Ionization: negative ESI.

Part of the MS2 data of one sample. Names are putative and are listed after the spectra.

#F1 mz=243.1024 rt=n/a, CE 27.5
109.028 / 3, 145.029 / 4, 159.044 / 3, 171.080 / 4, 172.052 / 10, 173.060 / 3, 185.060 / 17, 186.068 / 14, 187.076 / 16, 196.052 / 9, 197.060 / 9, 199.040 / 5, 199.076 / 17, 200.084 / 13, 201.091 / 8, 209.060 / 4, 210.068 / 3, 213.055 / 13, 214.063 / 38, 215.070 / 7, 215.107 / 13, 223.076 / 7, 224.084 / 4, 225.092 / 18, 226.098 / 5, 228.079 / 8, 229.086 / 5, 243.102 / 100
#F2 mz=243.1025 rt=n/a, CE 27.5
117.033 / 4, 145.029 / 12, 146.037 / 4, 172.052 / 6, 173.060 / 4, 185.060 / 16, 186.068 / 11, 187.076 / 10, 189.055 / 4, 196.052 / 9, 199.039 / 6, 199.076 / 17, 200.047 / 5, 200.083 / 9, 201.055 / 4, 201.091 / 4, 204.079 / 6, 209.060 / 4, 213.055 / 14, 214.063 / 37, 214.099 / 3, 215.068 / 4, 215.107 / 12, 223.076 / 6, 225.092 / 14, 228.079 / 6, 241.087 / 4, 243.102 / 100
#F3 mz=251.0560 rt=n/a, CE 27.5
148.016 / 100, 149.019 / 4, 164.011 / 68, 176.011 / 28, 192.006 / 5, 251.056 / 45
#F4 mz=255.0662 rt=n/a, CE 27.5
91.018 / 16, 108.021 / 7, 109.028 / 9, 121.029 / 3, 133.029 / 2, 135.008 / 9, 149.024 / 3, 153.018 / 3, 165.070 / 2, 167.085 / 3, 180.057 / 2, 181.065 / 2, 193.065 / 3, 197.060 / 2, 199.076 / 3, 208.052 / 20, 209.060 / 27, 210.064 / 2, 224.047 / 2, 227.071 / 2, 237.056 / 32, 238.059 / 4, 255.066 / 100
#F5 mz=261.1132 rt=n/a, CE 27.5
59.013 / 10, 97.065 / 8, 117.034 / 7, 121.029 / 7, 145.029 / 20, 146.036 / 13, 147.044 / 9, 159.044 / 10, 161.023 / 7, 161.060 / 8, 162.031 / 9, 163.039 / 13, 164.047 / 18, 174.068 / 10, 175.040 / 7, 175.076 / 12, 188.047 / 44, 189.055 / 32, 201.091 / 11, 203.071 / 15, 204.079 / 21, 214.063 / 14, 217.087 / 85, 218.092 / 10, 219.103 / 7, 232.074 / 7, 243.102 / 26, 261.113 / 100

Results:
F1 (243.1024): Composition C15H15O3-; not identified further.
Peak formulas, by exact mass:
  145.029 C9H5O2- loss of C6H10O
  159.044 C10H7O2- loss of C5H8O
  172.052 C11H8O2-•
  173.060 C11H9O2- loss of C4H6O
  185.060 C12H9O2- loss of C3H6O
  186.068 C12H10O2-•
  187.076 C12H11O2- loss of C3H4O
  196.052 C13H8O2-•
  197.060 C13H9O2- loss of C2H6O
  199.040 C12H7O3- loss of C3H8
  199.076 C13H11O2- loss of C2H4O
  200.084 C13H12O2-•
  209.060 C14H9O2- loss of CH6O
  213.055 C13H9O3- loss of C2H6
  214.063 C13H10O3-•
  215.107 C14H15O2- loss of CO
  224.084 C15H12O2-•
  225.092 C15H13O2- loss of H2O
  228.079 C14H12O3-•
  243.102 C15H15O3- (precursor)
F2 (243.1025): Composition C15H15O3-; not identified further.
Peak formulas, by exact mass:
  145.029 C9H5O2- loss of C6H10O
  146.037 C9H6O2-•
  172.052 C11H8O2-•
  173.060 C11H9O2- loss of C4H6O
  185.060 C12H9O2- loss of C3H6O
  186.068 C12H10O2-•
  187.076 C12H11O2- loss of C3H4O
  189.055 C11H9O3- loss of C4H6
  196.052 C13H8O2-•
  199.039 C12H7O3- loss of C3H8
  199.076 C13H11O2- loss of C2H4O
  200.047 C12H8O3-•
  200.083 C13H12O2-•
  201.055 C12H9O3- loss of C3H6
  201.091 C13H13O2- loss of C2H2O
  204.079 C12H12O3-•
  209.060 C14H9O2- loss of CH6O
  213.055 C13H9O3- loss of C2H6
  214.063 C13H10O3-•
  215.107 C14H15O2- loss of CO
  225.092 C15H13O2- loss of H2O
  228.079 C14H12O3-•
  243.102 C15H15O3- (precursor)
F3 (251.0560): Likely formula C12H12O6 ([M-H]-, ion C12H11O6-).
F4 (255.0662): Composition C15H11O4-; not identified further.
Peak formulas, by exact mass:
  121.029 C7H5O2- loss of C8H6O2
  133.029 C8H5O2- loss of C7H6O2
  149.024 C8H5O3- loss of C7H6O
  165.070 C13H9- loss of C2H2O4
  181.065 C13H9O- loss of C2H2O3
  193.065 C14H9O- loss of CH2O3
  197.060 C13H9O2- loss of C2H2O2
  199.076 C13H11O2- loss of C2O2
  208.052 C14H8O2-•
  209.060 C14H9O2- loss of CH2O2
  227.071 C14H11O3- loss of CO
  237.056 C15H9O3- loss of H2O
  255.066 C15H11O4- (precursor)
F5 (261.1132): Composition C15H17O4-; not identified further.
Peak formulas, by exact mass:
  117.034 C8H5O- loss of C7H12O3
  121.029 C7H5O2- loss of C8H12O2
  145.029 C9H5O2- loss of C6H12O2
  146.036 C9H6O2-•
  147.044 C9H7O2- loss of C6H10O2
  161.060 C10H9O2- loss of C5H8O2
  163.039 C9H7O3- loss of C6H10O
  164.047 C9H8O3-•
  174.068 C11H10O2-•
  175.040 C10H7O3- loss of C5H10O
  175.076 C11H11O2- loss of C4H6O2
  188.047 C11H8O3-•
  189.055 C11H9O3- loss of C4H8O
  201.091 C13H13O2- loss of C2H4O2
  203.071 C12H11O3- loss of C3H6O
  204.079 C12H12O3-•
  214.063 C13H10O3-•
  217.087 C13H13O3- loss of C2H4O
  219.103 C13H15O3- loss of C2H2O
  243.102 C15H15O3- loss of H2O
  261.113 C15H17O4- (precursor)
